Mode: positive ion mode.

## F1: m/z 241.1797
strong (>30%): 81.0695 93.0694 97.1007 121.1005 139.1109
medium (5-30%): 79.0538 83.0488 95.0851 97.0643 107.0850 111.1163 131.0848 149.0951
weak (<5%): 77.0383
Composition C14H25O3+; not identified further. Elutes at 4.8 min. Energy setting: 27.
Fragment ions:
  77.0383 C6H5+ (C8H20O3 lost)
  79.0538 C6H7+ (C8H18O3 lost)
  81.0695 C6H9+ (C8H16O3 lost)
  83.0488 C5H7O+ (C9H18O2 lost)
  93.0694 C7H9+ (C7H16O3 lost)
  95.0851 C7H11+ (C7H14O3 lost)
  97.0643 C6H9O+ (C8H16O2 lost)
  97.1007 C7H13+ (C7H12O3 lost)
  107.0850 C8H11+ (C6H14O3 lost)
  111.1163 C8H15+ (C6H10O3 lost)
  121.1005 C9H13+ (C5H12O3 lost)
  131.0848 C10H11+ (C4H14O3 lost)
  139.1109 C9H15O+ (C5H10O2 lost)

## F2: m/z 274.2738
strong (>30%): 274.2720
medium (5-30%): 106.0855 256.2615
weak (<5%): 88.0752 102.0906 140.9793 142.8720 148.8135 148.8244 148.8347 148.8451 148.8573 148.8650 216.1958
Composition C16H36NO2+; not identified further. Elutes at 4.1 min. Energy setting: 27.
Possible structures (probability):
  34% Lauryldiethanolamine, CCCCCCCCCCCCN(CCO)CCO as [M+H]+
  24% Palmitic acid, CCCCCCCCCCCCCCCC(=O)O as [M+NH4]+
  4% Methyl pentadecanoate, CCCCCCCCCCCCCCC(=O)OC as [M+NH4]+
  38% something else
Fragment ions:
  88.0752 C4H10NO+ (C12H26O lost)
  102.0906 C5H12NO+ (C11H24O lost)
  106.0855 C4H12NO2+ (C12H24 lost)
  256.2615 C16H34NO+ (H2O lost)
  274.2720 C16H36NO2+ precursor

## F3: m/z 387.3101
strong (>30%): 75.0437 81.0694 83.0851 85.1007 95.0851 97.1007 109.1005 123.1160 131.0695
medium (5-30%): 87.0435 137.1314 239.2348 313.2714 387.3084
Composition C22H43O5+; not identified further. Elutes at 5.0 min. Energy setting: 27.
Fragment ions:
  75.0437 C3H7O2+
  81.0694 C6H9+
  83.0851 C6H11+
  85.1007 C6H13+
  87.0435 C4H7O2+
  95.0851 C7H11+
  97.1007 C7H13+
  109.1005 C8H13+
  123.1160 C9H15+
  131.0695 C6H11O3+
  137.1314 C10H17+
  239.2348 C16H31O+ (C6H12O4 lost)
  313.2714 C19H37O3+ (C3H6O2 lost)
  387.3084 C22H43O5+ precursor

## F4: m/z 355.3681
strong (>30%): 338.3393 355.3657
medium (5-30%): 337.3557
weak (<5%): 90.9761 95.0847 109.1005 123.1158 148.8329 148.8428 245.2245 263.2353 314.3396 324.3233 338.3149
Likely formula C22H46N2O ([M+H]+, ion C22H47N2O+). Elutes at 4.8 min. Energy setting: 27.
Fragment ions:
  95.0847 C7H11+
  109.1005 C8H13+
  314.3396 C20H44NO+ (C2H3N lost)
  337.3557 C22H45N2+ (H2O lost)
  338.3393 C22H44NO+ (NH3 lost)
  355.3657 C22H47N2O+ precursor

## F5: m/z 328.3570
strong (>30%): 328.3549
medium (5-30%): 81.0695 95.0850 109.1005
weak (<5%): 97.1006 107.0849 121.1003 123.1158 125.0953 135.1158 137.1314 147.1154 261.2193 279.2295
C21H46NO+ fits the precursor and fragments; [M+H]+ of C21H45NO. Structure not assigned. Elutes at 4.7 min. Energy setting: 27.
Fragment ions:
  81.0695 C6H9+
  95.0850 C7H11+
  97.1006 C7H13+
  109.1005 C8H13+
  123.1158 C9H15+
  137.1314 C10H17+ (C11H29NO lost)
  328.3549 C21H46NO+ precursor

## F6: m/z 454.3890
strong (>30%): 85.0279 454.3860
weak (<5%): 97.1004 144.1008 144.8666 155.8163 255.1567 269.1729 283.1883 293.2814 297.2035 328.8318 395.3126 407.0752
Lipid: CAR 20:1 (C27H51NO4, [M+H]+). Elutes at 5.2 min. Energy setting: 27.
Fragment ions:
  85.0279 C4H5O2+
  283.1883 C16H27O4+ (C11H25N lost)
  395.3126 C24H43O4+ (C3H9N lost)
  454.3860 C27H52NO4+ precursor

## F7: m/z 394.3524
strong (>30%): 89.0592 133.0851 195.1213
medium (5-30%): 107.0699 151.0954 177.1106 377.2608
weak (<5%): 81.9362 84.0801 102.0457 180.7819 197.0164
Likely formula C21H44O5 ([M+NH4]+, ion C21H48NO5+). Likely class: Organooxygen compounds. Elutes at 4.6 min. Energy setting: 27.
Possible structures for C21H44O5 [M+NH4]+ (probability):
  13% 2-[2-[2-(2-tridecoxyethoxy)ethoxy]ethoxy]ethanol, CCCCCCCCCCCCCOCCOCCOCCOCCO
  6% 2-[2-[2-(2-tridecan-7-yloxyethoxy)ethoxy]ethoxy]ethanol, CCCCCCC(CCCCCC)OCCOCCOCCOCCO
  4% CCCCCCCCCCCC(C)OCCOCCOCCOCCO (in silico)
  77% something else
Fragment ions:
  107.0699 C4H11O3+
  151.0954 C6H15O4+
  195.1213 C8H19O5+ (C13H29N lost)

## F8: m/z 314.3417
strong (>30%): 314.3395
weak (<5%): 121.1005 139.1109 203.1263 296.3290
Composition C20H44NO+; not identified further. Elutes at 4.8 min. Energy setting: 27.
Possible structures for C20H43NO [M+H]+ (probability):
  20% Paecilaminol, CCC(C)CC(C)CCCCCCCCCCC(O)C(C)N
  80% something else
Fragment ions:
  296.3290 C20H42N+ (H2O lost)
  314.3395 C20H44NO+ precursor

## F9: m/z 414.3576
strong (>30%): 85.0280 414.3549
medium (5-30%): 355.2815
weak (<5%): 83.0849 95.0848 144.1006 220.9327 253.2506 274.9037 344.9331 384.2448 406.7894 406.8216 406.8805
[M+H]+ of CAR 17:0, C24H47NO4 (rule-based lipid annotation). Elutes at 4.0 min. Energy setting: 27.
Fragment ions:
  85.0280 C4H5O2+
  144.1006 C7H14NO2+
  253.2506 C17H33O+ (C7H15NO3 lost)
  355.2815 C21H39O4+ (C3H9N lost)
  414.3549 C24H48NO4+ precursor

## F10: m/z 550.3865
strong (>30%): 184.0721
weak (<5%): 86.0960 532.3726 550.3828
Composition C28H57NO7P+; not identified further. Elutes at 5.0 min. Energy setting: 27.
Fragment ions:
  184.0721 C5H15NO4P+
  550.3828 C28H57NO7P+ precursor

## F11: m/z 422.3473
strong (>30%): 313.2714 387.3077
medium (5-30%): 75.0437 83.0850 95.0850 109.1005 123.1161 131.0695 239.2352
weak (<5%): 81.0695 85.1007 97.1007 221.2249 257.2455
Likely formula C22H44O6 ([M+NH4]+, ion C22H48NO6+). Likely class: Glycerolipids. Elutes at 5.0 min. Energy setting: 27.
Possible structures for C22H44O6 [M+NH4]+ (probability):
  44% [3-(2,3-dihydroxypropoxy)-2-hydroxypropyl] hexadecanoate, CCCCCCCCCCCCCCCC(=O)OCC(O)COCC(O)CO
  5% CC(C)CCCCCCCCCCCCC(=O)OCC(O)COCC(O)CO
  4% [2-(2,3-dihydroxypropoxy)-3-hydroxypropyl] hexadecanoate, CCCCCCCCCCCCCCCC(=O)OCC(CO)OCC(O)CO
  3% CCCCCCCCCCCCCCCC(=O)OC(CO)COCC(O)CO (in silico)
  44% something else
Fragment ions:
  75.0437 C3H7O2+
  81.0695 C6H9+
  83.0850 C6H11+
  85.1007 C6H13+
  95.0850 C7H11+
  97.1007 C7H13+
  109.1005 C8H13+
  123.1161 C9H15+
  131.0695 C6H11O3+
  313.2714 C19H37O3+ (C3H11NO3 lost)
  387.3077 C22H43O5+ (H2O + NH3 lost)

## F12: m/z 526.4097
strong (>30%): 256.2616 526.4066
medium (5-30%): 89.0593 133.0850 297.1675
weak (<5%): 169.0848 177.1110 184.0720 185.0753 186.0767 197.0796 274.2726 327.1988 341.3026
The ion is best explained as C30H56NO6+. Elutes at 4.0 min. Energy setting: 27.
Fragment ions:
  197.0796 C10H13O4+
  256.2616 C16H34NO+
  297.1675 C16H25O5+
  341.3026 C21H41O3+ (C9H15NO3 lost)
  526.4066 C30H56NO6+ precursor

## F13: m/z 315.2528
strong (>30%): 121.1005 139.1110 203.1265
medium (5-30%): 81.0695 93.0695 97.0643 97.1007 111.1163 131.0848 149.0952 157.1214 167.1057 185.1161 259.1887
C18H34O4, seen as [M+H]+. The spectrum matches Dibutyl sebacate, CCCCOC(=O)CCCCCCCCC(=O)OCCCC (MSI level 2). A positional isomer or stereoisomer could give the same spectrum. Elutes at 4.8 min. Energy setting: 27.
Fragment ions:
  81.0695 C6H9+
  93.0695 C7H9+
  97.0643 C6H9O+
  97.1007 C7H13+
  111.1163 C8H15+
  121.1005 C9H13+ (C9H22O4 lost)
  131.0848 C10H11+ (C8H24O4 lost)
  139.1110 C9H15O+ (C9H20O3 lost)
  149.0952 C10H13O+ (C8H22O3 lost)
  157.1214 C9H17O2+ (C9H18O2 lost)
  167.1057 C10H15O2+ (C8H20O2 lost)
  185.1161 C10H17O3+ (C8H18O lost)
  203.1265 C10H19O4+ (C8H16 lost)
  259.1887 C14H27O4+ (C4H8 lost)

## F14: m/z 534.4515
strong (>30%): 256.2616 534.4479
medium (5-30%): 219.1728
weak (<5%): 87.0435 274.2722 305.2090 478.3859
Tentative composition C33H60NO4+. Elutes at 4.5 min. Energy setting: 27.
Fragment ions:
  219.1728 C15H23O+
  256.2616 C16H34NO+
  305.2090 C19H29O3+
  534.4479 C33H60NO4+ precursor

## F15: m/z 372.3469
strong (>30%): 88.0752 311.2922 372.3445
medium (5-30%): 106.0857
Likely formula C22H45NO3 ([M+H]+, ion C22H46NO3+). Likely class: Fatty Acyls. Elutes at 5.1 min. Energy setting: 27.
Possible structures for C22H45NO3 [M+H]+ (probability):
  28% N,N-bis(2-hydroxyethyl)octadecanamide, CCCCCCCCCCCCCCCCCC(=O)N(CCO)CCO
  24% 2-(2-hydroxyethylamino)ethyl octadecanoate, CCCCCCCCCCCCCCCCCC(=O)OCCNCCO
  48% something else
Fragment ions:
  88.0752 C4H10NO+
  106.0857 C4H12NO2+
  311.2922 C20H39O2+ (C2H7NO lost)
  372.3445 C22H46NO3+ precursor

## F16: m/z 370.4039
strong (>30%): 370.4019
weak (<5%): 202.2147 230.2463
Composition C24H52NO+; not identified further. Elutes at 4.7 min. Energy setting: 27.
Fragment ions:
  202.2147 C12H28NO+ (C12H24 lost)
  230.2463 C14H32NO+ (C10H20 lost)
  370.4019 C24H52NO+ precursor

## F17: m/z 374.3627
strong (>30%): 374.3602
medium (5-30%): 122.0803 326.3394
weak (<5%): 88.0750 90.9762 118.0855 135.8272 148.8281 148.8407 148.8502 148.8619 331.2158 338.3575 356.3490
Composition C22H48NO3+; not identified further. This ion alone may not settle the call. Elutes at 5.4 min. Energy setting: 27.
Fragment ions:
  88.0750 C4H10NO+
  118.0855 C5H12NO2+
  122.0803 C4H12NO3+
  326.3394 C21H44NO+ (CH4O2 lost)
  356.3490 C22H46NO2+ (H2O lost)
  374.3602 C22H48NO3+ precursor

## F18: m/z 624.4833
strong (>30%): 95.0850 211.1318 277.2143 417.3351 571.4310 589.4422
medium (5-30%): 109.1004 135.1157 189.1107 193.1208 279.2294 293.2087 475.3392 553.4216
Composition C36H66NO7+; not identified further. Elutes at 5.1 min. Energy setting: 27.
Fragment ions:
  95.0850 C7H11+
  109.1004 C8H13+
  135.1157 C10H15+
  189.1107 C9H17O4+
  193.1208 C12H17O2+
  211.1318 C12H19O3+
  277.2143 C18H29O2+
  279.2294 C18H31O2+
  293.2087 C18H29O3+
  417.3351 C27H45O3+
  553.4216 C36H57O4+ (H9NO3 lost)
  571.4310 C36H59O5+ (2 H2O + NH3 lost)
  589.4422 C36H61O6+ (H2O + NH3 lost)

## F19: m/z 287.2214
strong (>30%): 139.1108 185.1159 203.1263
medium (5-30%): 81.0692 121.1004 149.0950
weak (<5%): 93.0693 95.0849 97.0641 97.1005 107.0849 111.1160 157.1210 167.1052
Likely formula C16H30O4 ([M+H]+, ion C16H31O4+). Elutes at 4.7 min. Energy setting: 27.
Possible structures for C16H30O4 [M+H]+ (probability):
  30% Diisopropyl sebacate, CC(C)OC(=O)CCCCCCCCC(=O)OC(C)C
  70% something else
Fragment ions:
  81.0692 C6H9+
  111.1160 C8H15+ (C8H16O4 lost)
  121.1004 C9H13+ (C7H18O4 lost)
  139.1108 C9H15O+ (C7H16O3 lost)
  149.0950 C10H13O+ (C6H18O3 lost)
  185.1159 C10H17O3+ (C6H14O lost)
  203.1263 C10H19O4+ (C6H12 lost)

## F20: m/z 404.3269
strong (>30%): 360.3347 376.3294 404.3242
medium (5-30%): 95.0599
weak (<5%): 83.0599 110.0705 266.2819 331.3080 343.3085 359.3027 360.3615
Composition C24H42N3O2+; not identified further. Elutes at 4.9 min. Energy setting: 27.
Fragment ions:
  95.0599 C5H7N2+
  360.3347 C23H42N3+ (CO2 lost)
  376.3294 C23H42N3O+ (CO lost)
  404.3242 C24H42N3O2+ precursor

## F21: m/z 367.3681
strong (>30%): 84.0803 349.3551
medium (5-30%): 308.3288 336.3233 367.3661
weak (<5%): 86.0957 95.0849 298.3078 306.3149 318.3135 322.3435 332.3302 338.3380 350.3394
Composition C23H47N2O+; not identified further. Elutes at 4.3 min. Energy setting: 27.
Fragment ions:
  84.0803 C5H10N+
  308.3288 C21H42N+ (C2H5NO lost)
  318.3135 C22H40N+ (CH7NO lost)
  336.3233 C22H42NO+ (CH5N lost)
  349.3551 C23H45N2+ (H2O lost)
  367.3661 C23H47N2O+ precursor

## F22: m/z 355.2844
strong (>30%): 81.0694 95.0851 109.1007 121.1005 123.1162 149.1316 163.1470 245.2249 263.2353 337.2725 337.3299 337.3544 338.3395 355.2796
Tentative: MG 18:2 (C21H38O4, [M+H]+). The chain is known only by its carbons and double bonds. Elutes at 4.4 min. Energy setting: 27.
Fragment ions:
  81.0694 C6H9+
  95.0851 C7H11+
  109.1007 C8H13+
  121.1005 C9H13+
  123.1162 C9H15+
  149.1316 C11H17+
  163.1470 C12H19+ (C9H20O4 lost)
  245.2249 C18H29+ (C3H10O4 lost)
  263.2353 C18H31O+ (C3H8O3 lost)
  337.2725 C21H37O3+ (H2O lost)
  355.2796 C21H39O4+ precursor

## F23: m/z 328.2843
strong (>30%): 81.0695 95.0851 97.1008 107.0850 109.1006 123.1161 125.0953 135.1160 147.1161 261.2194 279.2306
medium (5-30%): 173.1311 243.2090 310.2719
Composition C19H38NO3+; not identified further. Elutes at 4.7 min. Energy setting: 27.
Fragment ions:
  81.0695 C6H9+
  95.0851 C7H11+
  97.1008 C7H13+
  107.0850 C8H11+
  109.1006 C8H13+
  123.1161 C9H15+
  125.0953 C8H13O+
  135.1160 C10H15+ (C9H23NO3 lost)
  147.1161 C11H15+ (C8H23NO3 lost)
  173.1311 C13H17+ (C6H21NO3 lost)
  243.2090 C18H27+ (CH11NO3 lost)
  261.2194 C18H29O+ (CH9NO2 lost)
  279.2306 C18H31O2+ (CH7NO lost)
  310.2719 C19H36NO2+ (H2O lost)

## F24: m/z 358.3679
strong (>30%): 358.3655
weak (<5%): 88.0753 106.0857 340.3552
Composition C22H48NO2+; not identified further. Elutes at 4.4 min. Energy setting: 27.
Fragment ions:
  340.3552 C22H46NO+ (H2O lost)
  358.3655 C22H48NO2+ precursor

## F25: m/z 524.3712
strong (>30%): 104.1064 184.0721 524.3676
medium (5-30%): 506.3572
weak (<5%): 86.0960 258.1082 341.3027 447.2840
Lipid: LPC 18:0 (C26H54NO7P, [M+H]+). Elutes at 5.3 min. Energy setting: 27.
Fragment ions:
  104.1064 C5H14NO+
  184.0721 C5H15NO4P+
  506.3572 C26H53NO6P+ (H2O lost)
  524.3676 C26H55NO7P+ precursor

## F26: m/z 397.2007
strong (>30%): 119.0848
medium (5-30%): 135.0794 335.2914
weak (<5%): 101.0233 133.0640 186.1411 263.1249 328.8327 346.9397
Composition C24H29O5+; not identified further. Elutes at 4.2 min. Energy setting: 27.
Possible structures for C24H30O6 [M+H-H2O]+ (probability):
  21% Dimethyldibenzylidene sorbitol, Cc1ccc(C2OC3COC(c4ccc(C)c(C)c4)OC3C(C(O)CO)O2)cc1C
  7% Cc1ccc(C)c(C2OC3COC(c4cc(C)ccc4C)OC3C(C(O)CO)O2)c1
  72% something else
Fragment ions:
  119.0848 C9H11+
  135.0794 C9H11O+

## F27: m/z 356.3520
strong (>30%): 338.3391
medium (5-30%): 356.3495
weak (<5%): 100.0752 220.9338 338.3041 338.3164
Composition C22H46NO2+; not identified further. Elutes at 5.2 min. Energy setting: 27.
Fragment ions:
  338.3391 C22H44NO+ (H2O lost)
  356.3495 C22H46NO2+ precursor

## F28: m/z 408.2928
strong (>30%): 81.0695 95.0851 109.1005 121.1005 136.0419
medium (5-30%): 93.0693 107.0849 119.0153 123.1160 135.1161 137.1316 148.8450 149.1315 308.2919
Likely formula C24H41NO2S ([M+H]+, ion C24H42NO2S+). Elutes at 4.4 min. Energy setting: 27.
Possible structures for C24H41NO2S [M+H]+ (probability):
  37% COC(=O)C(N)CSCC=C(C)CCC=C(C)CCC=C(C)CCC=C(C)C
  4% COC(=O)C(CS)NCC=C(C)CCC=C(C)CCC=C(C)CCC=C(C)C
  3% COC(=O)C(N)CSC(C=C(C)CCC=C(C)C)CC=C(C)CCC=C(C)C
  56% something else
Fragment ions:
  81.0695 C6H9+
  93.0693 C7H9+
  95.0851 C7H11+
  107.0849 C8H11+
  109.1005 C8H13+
  119.0153 C4H7O2S+
  121.1005 C9H13+
  123.1160 C9H15+
  135.1161 C10H15+
  136.0419 C4H10NO2S+
  137.1316 C10H17+
  149.1315 C11H17+
  308.2919 C20H38NO+ (C4H4OS lost)

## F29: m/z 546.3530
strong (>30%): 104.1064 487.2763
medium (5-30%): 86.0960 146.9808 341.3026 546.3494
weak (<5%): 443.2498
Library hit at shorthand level: LPC 18:0 | C26H54NO7P | [M+Na]+. Branching and the place of the chain on the backbone are not determined. Elutes at 5.2 min. Energy setting: 27.
Fragment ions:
  104.1064 C5H14NO+
  146.9808 C2H5NaO4P+
  341.3026 C21H41O3+
  443.2498 C21H41NaO6P+ (C5H13NO lost)
  487.2763 C23H45NaO7P+ (C3H9N lost)
  546.3494 C26H54NNaO7P+ precursor

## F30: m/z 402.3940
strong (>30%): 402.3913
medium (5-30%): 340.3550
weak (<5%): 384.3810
Likely formula C24H51NO3 ([M+H]+, ion C24H52NO3+). Elutes at 4.4 min. Energy setting: 27.
Possible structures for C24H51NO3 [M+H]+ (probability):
  49% 2-[2-(2-hydroxyethoxy)ethyl-octadecylamino]ethanol, CCCCCCCCCCCCCCCCCCN(CCO)CCOCCO
  51% something else
Fragment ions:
  340.3550 C22H46NO+ (C2H6O2 lost)
  384.3810 C24H50NO2+ (H2O lost)
  402.3913 C24H52NO3+ precursor

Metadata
Source: Helicoverpa armigera
Instrument: Thermo Fusion Tribrid Orbitrap
Medium: artificial diet
Treatment: artificial diet (control)
Material: whole larvae
Time: late response (48 h)
Method: positive mode
Run details: sample source: Late
Study: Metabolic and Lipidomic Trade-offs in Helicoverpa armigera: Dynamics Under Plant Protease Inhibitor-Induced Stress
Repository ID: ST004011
